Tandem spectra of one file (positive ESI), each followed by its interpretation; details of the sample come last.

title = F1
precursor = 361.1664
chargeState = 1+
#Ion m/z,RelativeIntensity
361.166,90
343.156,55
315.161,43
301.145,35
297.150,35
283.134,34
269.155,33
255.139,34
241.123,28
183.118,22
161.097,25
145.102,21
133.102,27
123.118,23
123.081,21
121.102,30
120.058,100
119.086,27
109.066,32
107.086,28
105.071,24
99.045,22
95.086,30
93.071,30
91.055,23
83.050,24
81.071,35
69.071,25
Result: Ion formula C20H25O6+; adduct and structure open. Estimated probability 1.00. tR 7.3 min.
Annotated peaks: 69.071 C5H9+ | 81.071 C6H9+ | 83.050 C5H7O+ | 91.055 C7H7+ | 93.071 C7H9+ | 95.086 C7H11+ | 99.045 C5H7O2+ | 105.071 C8H9+ | 107.086 C8H11+ | 109.066 C7H9O+ | 119.086 C9H11+ | 120.058 C8H8O+• | 123.118 C9H15+ | 145.102 C11H13+ | 161.097 C11H13O+ | 183.118 C14H15+ (C6H10O6 lost) | 241.123 C16H17O2+ (C4H8O4 lost) | 255.139 C17H19O2+ (C3H6O4 lost) | 269.155 C18H21O2+ (C2H4O4 lost) | 283.134 C18H19O3+ (C2H6O3 lost) | 297.150 C19H21O3+ (CH2O2 + H2O lost) | 301.145 C18H21O4+ (C2H4O2 lost) | 315.161 C19H23O4+ (CH2O2 lost) | 343.156 C20H23O5+ (H2O lost) | 361.166 precursor

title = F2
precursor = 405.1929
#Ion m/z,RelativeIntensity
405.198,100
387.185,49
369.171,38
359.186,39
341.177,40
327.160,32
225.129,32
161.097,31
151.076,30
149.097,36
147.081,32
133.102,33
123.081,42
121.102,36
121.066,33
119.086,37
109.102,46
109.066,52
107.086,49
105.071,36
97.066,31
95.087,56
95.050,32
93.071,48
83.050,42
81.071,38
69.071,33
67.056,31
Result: No confident match or formula. tR 7.4 min.

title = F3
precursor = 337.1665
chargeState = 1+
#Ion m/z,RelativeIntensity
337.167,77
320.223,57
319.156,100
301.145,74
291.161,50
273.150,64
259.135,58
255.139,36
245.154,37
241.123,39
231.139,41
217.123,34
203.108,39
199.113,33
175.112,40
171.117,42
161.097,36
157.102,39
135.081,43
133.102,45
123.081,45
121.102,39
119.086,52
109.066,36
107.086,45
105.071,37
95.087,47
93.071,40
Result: Likely formula C18H24O6 ([M+H]+, ion C18H25O6+). Estimated probability 0.87. tR 7.3 min.
Annotated peaks: 93.071 C7H9+ | 95.087 C7H11+ | 105.071 C8H9+ | 107.086 C8H11+ | 109.066 C7H9O+ | 119.086 C9H11+ | 157.102 C12H13+ (C6H12O6 lost) | 161.097 C11H13O+ (C7H12O5 lost) | 171.117 C13H15+ (C5H10O6 lost) | 175.112 C12H15O+ (C6H10O5 lost) | 199.113 C14H15O+ (C4H10O5 lost) | 203.108 C13H15O2+ (C5H10O4 lost) | 217.123 C14H17O2+ (C4H8O4 lost) | 231.139 C15H19O2+ (C3H6O4 lost) | 241.123 C16H17O2+ (C2H8O4 lost) | 245.154 C16H21O2+ (C2H4O4 lost) | 255.139 C17H19O2+ (CH6O4 lost) | 259.135 C16H19O3+ (C2H6O3 lost) | 273.150 C17H21O3+ (CH2O2 + H2O lost) | 291.161 C17H23O4+ (CH2O2 lost) | 301.145 C18H21O4+ (2 H2O lost) | 319.156 C18H23O5+ (H2O lost) | 337.167 precursor

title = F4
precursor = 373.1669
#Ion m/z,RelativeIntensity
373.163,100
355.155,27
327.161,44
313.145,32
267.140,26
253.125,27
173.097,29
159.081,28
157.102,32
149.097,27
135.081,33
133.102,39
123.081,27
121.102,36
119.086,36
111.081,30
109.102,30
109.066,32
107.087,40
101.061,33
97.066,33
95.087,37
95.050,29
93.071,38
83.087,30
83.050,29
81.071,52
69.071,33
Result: Not annotated. tR 7.5 min.

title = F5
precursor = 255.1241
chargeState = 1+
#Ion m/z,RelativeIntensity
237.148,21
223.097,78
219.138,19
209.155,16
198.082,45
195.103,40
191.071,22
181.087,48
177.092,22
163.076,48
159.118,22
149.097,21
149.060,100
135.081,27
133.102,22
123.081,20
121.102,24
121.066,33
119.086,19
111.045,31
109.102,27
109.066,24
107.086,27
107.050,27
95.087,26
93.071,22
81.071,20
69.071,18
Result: Likely formula C13H18O5 ([M+H]+, ion C13H19O5+). Estimated probability 0.81. tR 7.5 min.
Annotated peaks: 69.071 C5H9+ (C8H10O5 lost) | 81.071 C6H9+ (C7H10O5 lost) | 93.071 C7H9+ (C6H10O5 lost) | 95.087 C7H11+ (C6H8O5 lost) | 107.050 C7H7O+ (C6H12O4 lost) | 107.086 C8H11+ (C5H8O5 lost) | 109.066 C7H9O+ (C6H10O4 lost) | 109.102 C8H13+ (C5H6O5 lost) | 111.045 C6H7O2+ (C7H12O3 lost) | 119.086 C9H11+ (C4H8O5 lost) | 121.066 C8H9O+ (C5H10O4 lost) | 149.060 C9H9O2+ (C4H10O3 lost) | 149.097 C10H13O+ (C3H6O4 lost) | 159.118 C12H15+ (CH4O5 lost) | 163.076 C10H11O2+ (C3H8O3 lost) | 177.092 C11H13O2+ (C2H6O3 lost) | 181.087 C10H13O3+ (C3H6O2 lost) | 191.071 C11H11O3+ (C2H8O2 lost) | 195.103 C11H15O3+ (C2H4O2 lost) | 223.097 C12H15O4+ (CH4O lost)

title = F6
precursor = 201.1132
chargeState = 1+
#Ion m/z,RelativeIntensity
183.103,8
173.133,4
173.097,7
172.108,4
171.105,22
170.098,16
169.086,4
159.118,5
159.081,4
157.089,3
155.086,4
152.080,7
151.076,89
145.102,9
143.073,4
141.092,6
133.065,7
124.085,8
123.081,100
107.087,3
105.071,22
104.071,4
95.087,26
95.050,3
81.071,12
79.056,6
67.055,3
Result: Likely formula C10H16O4 ([M+H]+, ion C10H17O4+). Estimated probability 0.91. tR 7.5 min.
Annotated peaks: 79.056 C6H7+ (C4H10O4 lost) | 81.071 C6H9+ (C4H8O4 lost) | 95.087 C7H11+ (C3H6O4 lost) | 105.071 C8H9+ (C2H8O4 lost) | 133.065 C9H9O+ (CH8O3 lost) | 141.092 C8H13O2+ (C2H4O2 lost) | 151.076 C9H11O2+ (CH6O2 lost) | 183.103 C10H15O3+ (H2O lost)
Ranked candidates for C10H16O4 [M+H]+: COC(=O)C1C(CC=O)CC(O)C1C 0.13 | COC(=O)C1CC2CCC1C(O)C2O 0.05 | 2-(4-methoxycarbonylcyclohexyl)acetic acid, COC(=O)C1CCC(CC(=O)O)CC1 0.04 | methyl 5-(5-oxooxolan-2-yl)pentanoate, COC(=O)CCCCC1CCC(=O)O1 0.03 | not listed 0.75

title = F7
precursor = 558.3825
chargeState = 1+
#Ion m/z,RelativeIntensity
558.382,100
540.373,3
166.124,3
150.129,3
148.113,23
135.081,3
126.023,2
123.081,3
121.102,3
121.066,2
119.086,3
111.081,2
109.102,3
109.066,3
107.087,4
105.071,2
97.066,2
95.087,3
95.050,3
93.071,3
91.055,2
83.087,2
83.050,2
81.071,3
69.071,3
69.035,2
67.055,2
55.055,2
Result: The ion is best explained as C33H52NO6+. tR 7.5 min.
Annotated peaks: 55.055 C4H7+ | 67.055 C5H7+ | 69.035 C4H5O+ | 69.071 C5H9+ | 81.071 C6H9+ | 83.050 C5H7O+ | 83.087 C6H11+ | 91.055 C7H7+ | 93.071 C7H9+ | 95.050 C6H7O+ | 95.087 C7H11+ | 97.066 C6H9O+ | 105.071 C8H9+ | 107.087 C8H11+ | 109.066 C7H9O+ | 109.102 C8H13+ | 111.081 C7H11O+ | 119.086 C9H11+ | 121.066 C8H9O+ | 148.113 C10H14N+ | 150.129 C10H16N+ | 166.124 C10H16NO+ | 540.373 C33H50NO5+ (H2O lost) | 558.382 precursor

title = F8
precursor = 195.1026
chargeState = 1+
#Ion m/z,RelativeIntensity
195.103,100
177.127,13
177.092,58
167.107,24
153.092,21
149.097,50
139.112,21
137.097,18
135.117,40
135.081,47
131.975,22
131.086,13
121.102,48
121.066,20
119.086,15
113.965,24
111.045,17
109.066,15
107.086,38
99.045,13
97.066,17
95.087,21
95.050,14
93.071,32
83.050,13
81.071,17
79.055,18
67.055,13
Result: Ion formula C11H15O3+; adduct and structure open. Estimated probability 1.00. tR 7.2 min.
Annotated peaks: 67.055 C5H7+ (C6H8O3 lost) | 79.055 C6H7+ (C5H8O3 lost) | 81.071 C6H9+ (C5H6O3 lost) | 83.050 C5H7O+ (C6H8O2 lost) | 93.071 C7H9+ (C4H6O3 lost) | 95.050 C6H7O+ (C5H8O2 lost) | 95.087 C7H11+ (C4H4O3 lost) | 97.066 C6H9O+ (C5H6O2 lost) | 99.045 C5H7O2+ (C6H8O lost) | 107.086 C8H11+ (C3H4O3 lost) | 109.066 C7H9O+ (C4H6O2 lost) | 111.045 C6H7O2+ (C5H8O lost) | 119.086 C9H11+ (C2H4O3 lost) | 121.066 C8H9O+ (C3H6O2 lost) | 131.086 C10H11+ (CH2O2 + H2O lost) | 137.097 C9H13O+ (C2H2O2 lost) | 139.112 C9H15O+ (C2O2 lost) | 149.097 C10H13O+ (CH2O2 lost) | 153.092 C9H13O2+ (C2H2O lost) | 167.107 C10H15O2+ (CO lost) | 177.092 C11H13O2+ (H2O lost) | 195.103 precursor

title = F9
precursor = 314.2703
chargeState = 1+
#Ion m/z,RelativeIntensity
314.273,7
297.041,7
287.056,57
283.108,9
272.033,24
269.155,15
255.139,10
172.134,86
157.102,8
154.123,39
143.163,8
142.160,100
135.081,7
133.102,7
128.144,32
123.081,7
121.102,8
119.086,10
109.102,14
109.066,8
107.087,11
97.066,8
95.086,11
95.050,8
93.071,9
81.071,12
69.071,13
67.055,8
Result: Ion formula C18H36NO3+; adduct and structure open. Estimated probability 0.93. tR 7.3 min.
Annotated peaks: 67.055 C5H7+ | 69.071 C5H9+ | 81.071 C6H9+ | 93.071 C7H9+ | 95.050 C6H7O+ | 95.086 C7H11+ | 97.066 C6H9O+ | 107.087 C8H11+ | 109.066 C7H9O+ | 109.102 C8H13+ | 119.086 C9H11+ (C9H25NO3 lost) | 128.144 C8H18N+ (C10H18O3 lost) | 142.160 C9H20N+ (C9H16O3 lost) | 154.123 C9H16NO+ (C9H20O2 lost) | 157.102 C12H13+ (C6H23NO3 lost) | 172.134 C9H18NO2+ (C9H18O lost) | 314.273 precursor

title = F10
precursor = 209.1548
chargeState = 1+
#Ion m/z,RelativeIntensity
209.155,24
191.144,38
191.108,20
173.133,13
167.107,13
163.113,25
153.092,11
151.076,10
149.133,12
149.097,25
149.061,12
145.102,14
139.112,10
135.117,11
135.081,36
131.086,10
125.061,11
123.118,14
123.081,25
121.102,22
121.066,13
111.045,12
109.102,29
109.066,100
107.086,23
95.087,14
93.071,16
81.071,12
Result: Ion formula C13H21O2+; adduct and structure open. Estimated probability 1.00. tR 7.5 min.
Annotated peaks: 81.071 C6H9+ (C7H12O2 lost) | 93.071 C7H9+ (C6H12O2 lost) | 95.087 C7H11+ (C6H10O2 lost) | 107.086 C8H11+ (C5H10O2 lost) | 109.066 C7H9O+ (C6H12O lost) | 109.102 C8H13+ (C5H8O2 lost) | 111.045 C6H7O2+ (C7H14 lost) | 121.066 C8H9O+ (C5H12O lost) | 123.118 C9H15+ (C4H6O2 lost) | 125.061 C7H9O2+ (C6H12 lost) | 131.086 C10H11+ (C3H10O2 lost) | 135.117 C10H15+ (C3H6O2 lost) | 139.112 C9H15O+ (C4H6O lost) | 145.102 C11H13+ (C2H8O2 lost) | 149.097 C10H13O+ (C3H8O lost) | 149.133 C11H17+ (C2H4O2 lost) | 151.076 C9H11O2+ (C4H10 lost) | 153.092 C9H13O2+ (C4H8 lost) | 163.113 C11H15O+ (C2H6O lost) | 167.107 C10H15O2+ (C3H6 lost) | 173.133 C13H17+ (2 H2O lost) | 191.144 C13H19O+ (H2O lost) | 209.155 precursor

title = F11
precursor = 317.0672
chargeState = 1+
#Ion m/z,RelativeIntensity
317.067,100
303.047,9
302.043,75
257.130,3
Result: Ion formula C16H13O7+; adduct and structure open. Estimated probability 1.00. tR 7.2 min.
Annotated peaks: 302.043 C15H10O7+• | 317.067 precursor

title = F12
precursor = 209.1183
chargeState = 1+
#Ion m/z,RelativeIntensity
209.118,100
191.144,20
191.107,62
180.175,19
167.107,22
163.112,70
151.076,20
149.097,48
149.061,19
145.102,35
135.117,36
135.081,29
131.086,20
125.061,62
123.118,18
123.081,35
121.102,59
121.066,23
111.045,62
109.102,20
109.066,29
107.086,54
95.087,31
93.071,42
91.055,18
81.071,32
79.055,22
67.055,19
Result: Ion formula C12H17O3+; adduct and structure open. Estimated probability 1.00. tR 7.3 min.
Annotated peaks: 67.055 C5H7+ (C7H10O3 lost) | 79.055 C6H7+ (C6H10O3 lost) | 81.071 C6H9+ (C6H8O3 lost) | 91.055 C7H7+ (C5H10O3 lost) | 93.071 C7H9+ (C5H8O3 lost) | 95.087 C7H11+ (C5H6O3 lost) | 107.086 C8H11+ (C4H6O3 lost) | 109.066 C7H9O+ (C5H8O2 lost) | 109.102 C8H13+ (C4H4O3 lost) | 111.045 C6H7O2+ (C6H10O lost) | 121.066 C8H9O+ (C4H8O2 lost) | 123.118 C9H15+ (C3H2O3 lost) | 125.061 C7H9O2+ (C5H8O lost) | 131.086 C10H11+ (C2H6O3 lost) | 135.117 C10H15+ (C2H2O3 lost) | 145.102 C11H13+ (CH2O2 + H2O lost) | 149.061 C9H9O2+ (C3H8O lost) | 149.097 C10H13O+ (C2H4O2 lost) | 151.076 C9H11O2+ (C3H6O lost) | 163.112 C11H15O+ (CH2O2 lost) | 167.107 C10H15O2+ (C2H2O lost) | 191.107 C12H15O2+ (H2O lost) | 209.118 precursor

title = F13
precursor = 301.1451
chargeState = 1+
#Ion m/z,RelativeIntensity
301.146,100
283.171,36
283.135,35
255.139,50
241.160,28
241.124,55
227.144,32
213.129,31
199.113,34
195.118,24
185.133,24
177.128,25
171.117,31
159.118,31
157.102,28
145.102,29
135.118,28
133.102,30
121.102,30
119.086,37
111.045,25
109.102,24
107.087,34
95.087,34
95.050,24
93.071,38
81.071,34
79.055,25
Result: Ion formula C18H21O4+; adduct and structure open. Estimated probability 0.97. tR 7.2 min.
Annotated peaks: 79.055 C6H7+ | 81.071 C6H9+ | 93.071 C7H9+ | 95.050 C6H7O+ | 95.087 C7H11+ | 107.087 C8H11+ (C10H10O4 lost) | 109.102 C8H13+ (C10H8O4 lost) | 111.045 C6H7O2+ (C12H14O2 lost) | 119.086 C9H11+ (C9H10O4 lost) | 135.118 C10H15+ (C8H6O4 lost) | 145.102 C11H13+ (C7H8O4 lost) | 157.102 C12H13+ (C6H8O4 lost) | 159.118 C12H15+ (C6H6O4 lost) | 171.117 C13H15+ (C5H6O4 lost) | 177.128 C12H17O+ (C6H4O3 lost) | 185.133 C14H17+ (C4H4O4 lost) | 195.118 C15H15+ (C3H6O4 lost) | 199.113 C14H15O+ (C4H6O3 lost) | 213.129 C15H17O+ (C3H4O3 lost) | 227.144 C16H19O+ (C2H2O3 lost) | 241.124 C16H17O2+ (C2H4O2 lost) | 255.139 C17H19O2+ (CH2O2 lost) | 283.135 C18H19O3+ (H2O lost) | 301.146 precursor

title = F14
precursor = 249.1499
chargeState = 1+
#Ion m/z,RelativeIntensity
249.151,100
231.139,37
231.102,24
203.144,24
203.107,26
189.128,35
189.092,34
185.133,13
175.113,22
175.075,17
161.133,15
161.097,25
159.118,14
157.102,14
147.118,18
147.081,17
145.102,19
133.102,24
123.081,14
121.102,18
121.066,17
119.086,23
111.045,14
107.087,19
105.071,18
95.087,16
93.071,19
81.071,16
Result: Likely formula C15H20O3 ([M+H]+, ion C15H21O3+). Estimated probability 0.83. tR 7.5 min.
Annotated peaks: 81.071 C6H9+ (C9H12O3 lost) | 93.071 C7H9+ (C8H12O3 lost) | 95.087 C7H11+ (C8H10O3 lost) | 105.071 C8H9+ (C7H12O3 lost) | 107.087 C8H11+ (C7H10O3 lost) | 111.045 C6H7O2+ (C9H14O lost) | 119.086 C9H11+ (C6H10O3 lost) | 121.066 C8H9O+ (C7H12O2 lost) | 145.102 C11H13+ (C4H8O3 lost) | 147.081 C10H11O+ (C5H10O2 lost) | 147.118 C11H15+ (C4H6O3 lost) | 157.102 C12H13+ (C3H8O3 lost) | 159.118 C12H15+ (C3H6O3 lost) | 161.097 C11H13O+ (C4H8O2 lost) | 161.133 C12H17+ (C3H4O3 lost) | 175.075 C11H11O2+ (C4H10O lost) | 175.113 C12H15O+ (C3H6O2 lost) | 185.133 C14H17+ (CH2O2 + H2O lost) | 189.092 C12H13O2+ (C3H8O lost) | 189.128 C13H17O+ (C2H4O2 lost) | 203.107 C13H15O2+ (C2H6O lost) | 203.144 C14H19O+ (CH2O2 lost) | 231.139 C15H19O2+ (H2O lost) | 249.151 precursor

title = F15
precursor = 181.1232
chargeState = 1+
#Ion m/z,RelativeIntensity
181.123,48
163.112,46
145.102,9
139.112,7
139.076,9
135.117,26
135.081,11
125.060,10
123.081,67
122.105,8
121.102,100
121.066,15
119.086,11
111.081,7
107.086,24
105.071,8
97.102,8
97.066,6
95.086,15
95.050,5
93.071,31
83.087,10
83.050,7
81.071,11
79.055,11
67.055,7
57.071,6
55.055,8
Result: Ion formula C11H17O2+; adduct and structure open. Estimated probability 1.00. tR 7.2 min.
Annotated peaks: 55.055 C4H7+ (C7H10O2 lost) | 57.071 C4H9+ (C7H8O2 lost) | 67.055 C5H7+ (C6H10O2 lost) | 79.055 C6H7+ (C5H10O2 lost) | 81.071 C6H9+ (C5H8O2 lost) | 83.050 C5H7O+ (C6H10O lost) | 83.087 C6H11+ (C5H6O2 lost) | 93.071 C7H9+ (C4H8O2 lost) | 95.050 C6H7O+ (C5H10O lost) | 95.086 C7H11+ (C4H6O2 lost) | 97.066 C6H9O+ (C5H8O lost) | 97.102 C7H13+ (C4H4O2 lost) | 105.071 C8H9+ (C3H8O2 lost) | 107.086 C8H11+ (C3H6O2 lost) | 111.081 C7H11O+ (C4H6O lost) | 119.086 C9H11+ (C2H6O2 lost) | 121.066 C8H9O+ (C3H8O lost) | 125.060 C7H9O2+ (C4H8 lost) | 135.117 C10H15+ (CH2O2 lost) | 139.076 C8H11O2+ (C3H6 lost) | 139.112 C9H15O+ (C2H2O lost) | 145.102 C11H13+ (2 H2O lost) | 163.112 C11H15O+ (H2O lost) | 181.123 precursor

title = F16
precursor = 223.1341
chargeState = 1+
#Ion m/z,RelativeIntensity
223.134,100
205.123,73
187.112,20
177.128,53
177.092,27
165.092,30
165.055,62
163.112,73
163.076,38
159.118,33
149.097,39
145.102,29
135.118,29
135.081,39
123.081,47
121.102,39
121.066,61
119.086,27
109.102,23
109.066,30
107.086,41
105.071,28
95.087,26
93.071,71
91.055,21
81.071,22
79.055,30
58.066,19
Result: Ion formula C13H19O3+; adduct and structure open. Estimated probability 1.00. tR 7.2 min.
Annotated peaks: 79.055 C6H7+ (C7H12O3 lost) | 81.071 C6H9+ (C7H10O3 lost) | 91.055 C7H7+ (C6H12O3 lost) | 93.071 C7H9+ (C6H10O3 lost) | 95.087 C7H11+ (C6H8O3 lost) | 105.071 C8H9+ (C5H10O3 lost) | 107.086 C8H11+ (C5H8O3 lost) | 109.066 C7H9O+ (C6H10O2 lost) | 109.102 C8H13+ (C5H6O3 lost) | 119.086 C9H11+ (C4H8O3 lost) | 121.066 C8H9O+ (C5H10O2 lost) | 135.118 C10H15+ (C3H4O3 lost) | 145.102 C11H13+ (C2H6O3 lost) | 149.097 C10H13O+ (C3H6O2 lost) | 159.118 C12H15+ (CH2O2 + H2O lost) | 163.076 C10H11O2+ (C3H8O lost) | 163.112 C11H15O+ (C2H4O2 lost) | 165.055 C9H9O3+ (C4H10 lost) | 165.092 C10H13O2+ (C3H6O lost) | 177.092 C11H13O2+ (C2H6O lost) | 177.128 C12H17O+ (CH2O2 lost) | 187.112 C13H15O+ (2 H2O lost) | 205.123 C13H17O2+ (H2O lost) | 223.134 precursor

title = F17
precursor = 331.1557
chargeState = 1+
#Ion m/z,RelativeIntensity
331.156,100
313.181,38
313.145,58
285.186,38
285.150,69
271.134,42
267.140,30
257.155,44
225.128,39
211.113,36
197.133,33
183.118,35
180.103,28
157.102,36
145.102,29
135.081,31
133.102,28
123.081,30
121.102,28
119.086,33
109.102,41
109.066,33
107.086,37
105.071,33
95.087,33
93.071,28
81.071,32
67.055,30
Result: Ion formula C19H23O5+; adduct and structure open. Estimated probability 1.00. tR 7.3 min.
Annotated peaks: 67.055 C5H7+ | 81.071 C6H9+ | 93.071 C7H9+ | 95.087 C7H11+ | 105.071 C8H9+ | 107.086 C8H11+ | 109.066 C7H9O+ | 109.102 C8H13+ | 119.086 C9H11+ | 145.102 C11H13+ (C8H10O5 lost) | 157.102 C12H13+ (C7H10O5 lost) | 183.118 C14H15+ (C5H8O5 lost) | 197.133 C15H17+ (C4H6O5 lost) | 211.113 C15H15O+ (C4H8O4 lost) | 225.128 C16H17O+ (C3H6O4 lost) | 257.155 C17H21O2+ (C2H2O3 lost) | 267.140 C18H19O2+ (CH2O2 + H2O lost) | 271.134 C17H19O3+ (C2H4O2 lost) | 285.150 C18H21O3+ (CH2O2 lost) | 313.145 C19H21O4+ (H2O lost) | 331.156 precursor

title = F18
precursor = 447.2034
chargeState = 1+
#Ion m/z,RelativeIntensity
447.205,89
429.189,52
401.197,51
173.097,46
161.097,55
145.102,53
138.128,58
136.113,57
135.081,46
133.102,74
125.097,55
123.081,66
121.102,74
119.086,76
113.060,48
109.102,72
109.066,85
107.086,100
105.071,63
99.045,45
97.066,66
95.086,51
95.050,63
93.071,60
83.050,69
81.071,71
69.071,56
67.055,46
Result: Ion formula C24H31O8+; adduct and structure open. Estimated probability 1.00. tR 7.4 min.
Annotated peaks: 67.055 C5H7+ | 69.071 C5H9+ | 81.071 C6H9+ | 83.050 C5H7O+ | 93.071 C7H9+ | 95.050 C6H7O+ | 95.086 C7H11+ | 97.066 C6H9O+ | 99.045 C5H7O2+ | 105.071 C8H9+ | 107.086 C8H11+ | 109.066 C7H9O+ | 109.102 C8H13+ | 113.060 C6H9O2+ | 119.086 C9H11+ | 125.097 C8H13O+ | 145.102 C11H13+ | 161.097 C11H13O+ | 173.097 C12H13O+ | 401.197 C23H29O6+ (CH2O2 lost) | 447.205 precursor

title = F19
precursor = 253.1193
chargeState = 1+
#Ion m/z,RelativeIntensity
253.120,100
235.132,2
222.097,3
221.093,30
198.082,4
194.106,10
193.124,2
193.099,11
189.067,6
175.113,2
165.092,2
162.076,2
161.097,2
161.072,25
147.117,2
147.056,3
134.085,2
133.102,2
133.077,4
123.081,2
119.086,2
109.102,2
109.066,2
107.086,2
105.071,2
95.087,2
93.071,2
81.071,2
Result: Likely formula C12H16N2O4 ([M+H]+, ion C12H17N2O4+). Estimated probability 0.96. tR 7.3 min.
Annotated peaks: 81.071 C6H9+ (C6H8N2O4 lost) | 93.071 C7H9+ (C5H8N2O4 lost) | 95.087 C7H11+ (C5H6N2O4 lost) | 105.071 C8H9+ (C4H8N2O4 lost) | 107.086 C8H11+ (C4H6N2O4 lost) | 109.066 C7H9O+ (C5H8N2O3 lost) | 109.102 C8H13+ (C4H4N2O4 lost) | 119.086 C9H11+ (C3H6N2O4 lost) | 133.077 C8H9N2+ (C4H8O4 lost) | 147.056 C8H7N2O+ (C4H10O3 lost) | 147.117 C11H15+ (CH2N2O4 lost) | 161.072 C9H9N2O+ (C3H8O3 lost) | 161.097 C11H13O+ (CH4N2O3 lost) | 165.092 C10H13O2+ (C2H4N2O2 lost) | 189.067 C10H9N2O2+ (C2H8O2 lost) | 193.099 C10H13N2O2+ (C2H4O2 lost) | 194.106 C10H14N2O2+• | 221.093 C11H13N2O3+ (CH4O lost) | 253.120 precursor

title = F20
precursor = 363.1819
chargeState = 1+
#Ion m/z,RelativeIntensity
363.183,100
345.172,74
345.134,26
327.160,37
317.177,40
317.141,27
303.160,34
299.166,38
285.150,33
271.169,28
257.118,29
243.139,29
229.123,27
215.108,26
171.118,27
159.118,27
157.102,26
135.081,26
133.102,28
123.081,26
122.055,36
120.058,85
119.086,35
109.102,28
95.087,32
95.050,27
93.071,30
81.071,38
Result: Likely formula C20H26O6 ([M+H]+, ion C20H27O6+). Estimated probability 0.83. tR 7.3 min.
Annotated peaks: 81.071 C6H9+ | 93.071 C7H9+ | 95.050 C6H7O+ | 95.087 C7H11+ | 109.102 C8H13+ | 119.086 C9H11+ | 120.058 C8H8O+• | 157.102 C12H13+ | 159.118 C12H15+ | 171.118 C13H15+ (C7H12O6 lost) | 215.108 C14H15O2+ (C6H12O4 lost) | 229.123 C15H17O2+ (C5H10O4 lost) | 243.139 C16H19O2+ (C4H8O4 lost) | 257.118 C16H17O3+ (C4H10O3 lost) | 271.169 C18H23O2+ (C2H4O4 lost) | 285.150 C18H21O3+ (C2H6O3 lost) | 299.166 C19H23O3+ (CH2O2 + H2O lost) | 303.160 C18H23O4+ (C2H4O2 lost) | 317.141 C18H21O5+ (C2H6O lost) | 317.177 C19H25O4+ (CH2O2 lost) | 327.160 C20H23O4+ (2 H2O lost) | 345.172 C20H25O5+ (H2O lost) | 363.183 precursor

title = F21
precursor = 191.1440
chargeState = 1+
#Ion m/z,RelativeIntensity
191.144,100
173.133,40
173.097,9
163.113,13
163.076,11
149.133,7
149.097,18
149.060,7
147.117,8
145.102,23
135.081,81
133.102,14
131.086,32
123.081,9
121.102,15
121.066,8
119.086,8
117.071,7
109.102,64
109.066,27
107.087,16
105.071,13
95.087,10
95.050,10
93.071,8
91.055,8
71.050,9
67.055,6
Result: Ion formula C13H19O+; adduct and structure open. Estimated probability 1.00. tR 7.5 min.
Annotated peaks: 67.055 C5H7+ (C8H12O lost) | 71.050 C4H7O+ (C9H12 lost) | 91.055 C7H7+ (C6H12O lost) | 93.071 C7H9+ (C6H10O lost) | 95.050 C6H7O+ (C7H12 lost) | 95.087 C7H11+ (C6H8O lost) | 105.071 C8H9+ (C5H10O lost) | 107.087 C8H11+ (C5H8O lost) | 109.066 C7H9O+ (C6H10 lost) | 109.102 C8H13+ (C5H6O lost) | 117.071 C9H9+ (C4H10O lost) | 119.086 C9H11+ (C4H8O lost) | 121.066 C8H9O+ (C5H10 lost) | 131.086 C10H11+ (C3H8O lost) | 145.102 C11H13+ (C2H6O lost) | 147.117 C11H15+ (C2H4O lost) | 149.097 C10H13O+ (C3H6 lost) | 149.133 C11H17+ (C2H2O lost) | 163.113 C11H15O+ (C2H4 lost) | 173.133 C13H17+ (H2O lost) | 191.144 precursor

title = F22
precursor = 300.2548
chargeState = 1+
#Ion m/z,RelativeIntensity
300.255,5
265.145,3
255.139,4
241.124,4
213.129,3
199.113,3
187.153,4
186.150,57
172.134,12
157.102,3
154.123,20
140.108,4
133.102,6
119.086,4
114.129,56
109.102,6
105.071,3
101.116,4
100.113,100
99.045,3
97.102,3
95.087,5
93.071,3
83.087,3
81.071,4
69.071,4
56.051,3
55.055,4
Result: Ion formula C17H34NO3+; adduct and structure open. Estimated probability 0.97. tR 7.4 min.
Annotated peaks: 55.055 C4H7+ | 69.071 C5H9+ | 81.071 C6H9+ | 95.087 C7H11+ | 100.113 C6H14N+ | 109.102 C8H13+ (C9H21NO3 lost) | 114.129 C7H16N+ (C10H18O3 lost) | 154.123 C9H16NO+ (C8H18O2 lost) | 172.134 C9H18NO2+ (C8H16O lost) | 186.150 C10H20NO2+ (C7H14O lost) | 300.255 precursor

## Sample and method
Source given for the study: environmental samples
Study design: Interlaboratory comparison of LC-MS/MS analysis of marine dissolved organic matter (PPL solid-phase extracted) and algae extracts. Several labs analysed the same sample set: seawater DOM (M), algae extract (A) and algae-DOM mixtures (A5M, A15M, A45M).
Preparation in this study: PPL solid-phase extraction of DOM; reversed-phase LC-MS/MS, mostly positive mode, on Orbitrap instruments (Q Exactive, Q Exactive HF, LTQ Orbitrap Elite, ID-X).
Material: algae extract 45% in marine DOM
Method: laboratory 12
Extract: PPL solid-phase extraction
Dataset: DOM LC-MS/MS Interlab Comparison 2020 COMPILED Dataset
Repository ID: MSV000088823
